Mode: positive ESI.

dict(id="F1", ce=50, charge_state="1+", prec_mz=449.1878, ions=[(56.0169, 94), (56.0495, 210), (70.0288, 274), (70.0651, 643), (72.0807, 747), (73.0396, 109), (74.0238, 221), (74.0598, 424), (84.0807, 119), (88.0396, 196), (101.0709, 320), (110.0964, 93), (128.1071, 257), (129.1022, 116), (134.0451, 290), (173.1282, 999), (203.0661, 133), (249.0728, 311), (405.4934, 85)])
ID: C17H29N4O10+; most likely C17H28N4O10 as [M+H]+. No structure assigned. Likely class: Polypeptides. Estimated probability 1.00. Retention time: 733 s.
Annotated peaks: 203.0661 C7H11N2O5+; 173.1282 C8H17N2O2+; 134.0451 C4H8NO4+; 129.1022 C6H13N2O+; 128.1071 C7H14NO+; 110.0964 C7H12N+; 101.0709 C4H9N2O+; 88.0396 C3H6NO2+; 84.0807 C5H10N+; 74.0598 C3H8NO+; 74.0238 C2H4NO2+; 73.0396 C2H5N2O+; 72.0807 C4H10N+; 70.0651 C4H8N+; 70.0288 C3H4NO+; 56.0495 C3H6N+
Possible structures for C17H28N4O10 [M+H]+ (probability): CC(C)C(NC(=O)C(N)C(C)O)C(=O)NC(CC(=O)O)C(=O)NC(CC(=O)O)C(=O)O (in silico), p=9%; CC(C)C(NC(=O)C(N)C(C)O)C(=O)NC(CC(=O)NC(CC(=O)O)C(=O)O)C(=O)O (in silico), p=4%; something else, p=87%

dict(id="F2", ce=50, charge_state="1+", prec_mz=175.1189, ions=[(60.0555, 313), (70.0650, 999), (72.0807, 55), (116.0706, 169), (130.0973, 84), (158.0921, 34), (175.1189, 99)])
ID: Level 2: Arginine | C6H14N4O2 | [M+H]+ | NC(CCCNC(=N)N)C(=O)O. Retention time: 737 s.
Annotated peaks: 175.1189 precursor; 158.0921 C6H12N3O2+; 130.0973 C5H12N3O+; 116.0706 C5H10NO2+ (piece *CCCC(N)C(=O)O); 72.0807 C4H10N+; 70.0650 C4H8N+

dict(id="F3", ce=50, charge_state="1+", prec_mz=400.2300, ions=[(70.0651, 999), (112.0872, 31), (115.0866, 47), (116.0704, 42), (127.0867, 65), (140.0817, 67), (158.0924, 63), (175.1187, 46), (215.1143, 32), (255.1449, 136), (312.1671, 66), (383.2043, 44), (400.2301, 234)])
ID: C16H30N7O5+; most likely C16H29N7O5 as [M+H]+. No structure assigned. Estimated probability 0.99. Retention time: 739 s.
Annotated peaks: 400.2301 precursor; 383.2043 C16H27N6O5+; 312.1671 C13H22N5O4+; 255.1449 C11H19N4O3+; 175.1187 C6H15N4O2+; 158.0924 C6H12N3O2+; 140.0817 C6H10N3O+; 127.0867 C6H11N2O+; 116.0704 C5H10NO2+; 115.0866 C5H11N2O+; 70.0651 C4H8N+

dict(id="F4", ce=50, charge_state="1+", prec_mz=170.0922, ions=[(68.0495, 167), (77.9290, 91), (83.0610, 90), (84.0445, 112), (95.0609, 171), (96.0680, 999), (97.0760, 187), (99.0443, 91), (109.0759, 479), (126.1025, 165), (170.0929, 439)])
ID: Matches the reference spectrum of 3-methylhistidine. Formula C7H11N3O2, ion [M+H]+, structure Cn1cncc1CC(N)C(=O)O. Could also be 1-Methyl-L-histidine (Cn1cnc(CC(N)C(=O)O)c1). Retention time: 740 s.
Annotated peaks: 170.0929 precursor; 126.1025 C6H12N3+; 109.0759 C6H9N2+; 97.0760 C5H9N2+; 95.0609 C5H7N2+; 83.0610 C4H7N2+; 68.0495 C4H6N+

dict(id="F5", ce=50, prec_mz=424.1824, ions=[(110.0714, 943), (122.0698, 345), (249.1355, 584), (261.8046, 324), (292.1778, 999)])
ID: No confident match or formula. Retention time: 735 s.

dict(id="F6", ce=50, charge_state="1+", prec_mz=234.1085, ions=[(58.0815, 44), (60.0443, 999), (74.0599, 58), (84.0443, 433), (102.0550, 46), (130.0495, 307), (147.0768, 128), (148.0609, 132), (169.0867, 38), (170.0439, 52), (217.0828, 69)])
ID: C8H16N3O5+; most likely C8H15N3O5 as [M+H]+. No structure assigned. Likely class: Carboxylic acids and derivatives. Estimated probability 1.00. Retention time: 738 s.
Annotated peaks: 170.0439 C7H8NO4+; 148.0609 C5H10NO4+; 147.0768 C5H11N2O3+; 130.0495 C5H8NO3+; 102.0550 C4H8NO2+; 84.0443 C4H6NO+; 74.0599 C3H8NO+; 60.0443 C2H6NO+
Possible structures for C8H15N3O5 [M+H]+ (probability): Ser-Gln, NC(=O)CCC(NC(=O)C(N)CO)C(=O)O, p=46%; something else, p=54%

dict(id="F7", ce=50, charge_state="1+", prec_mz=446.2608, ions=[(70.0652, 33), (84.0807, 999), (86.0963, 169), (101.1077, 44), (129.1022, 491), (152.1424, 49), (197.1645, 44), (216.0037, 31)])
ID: C19H36N5O7+; most likely C19H35N5O7 as [M+H]+. No structure assigned. Estimated probability 0.97. Retention time: 736 s.
Annotated peaks: 197.1645 C11H21N2O+; 152.1424 C10H18N+; 129.1022 C6H13N2O+; 101.1077 C5H13N2+; 86.0963 C5H12N+; 84.0807 C5H10N+

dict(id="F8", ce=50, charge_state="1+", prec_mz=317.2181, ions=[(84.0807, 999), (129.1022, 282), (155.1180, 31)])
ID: C14H29N4O4+; most likely C14H28N4O4 as [M+H]+. No structure assigned. Estimated probability 0.98. Retention time: 734 s.
Annotated peaks: 129.1022 C6H13N2O+; 84.0807 C5H10N+

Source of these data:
Organism or sample type: Escherichia coli
Acquired on: Thermo Orbitrap Exploris 240
Material: culture supernatant
Time: 0 h
Strain: clinical isolate
Dose: 4x MIC
Project: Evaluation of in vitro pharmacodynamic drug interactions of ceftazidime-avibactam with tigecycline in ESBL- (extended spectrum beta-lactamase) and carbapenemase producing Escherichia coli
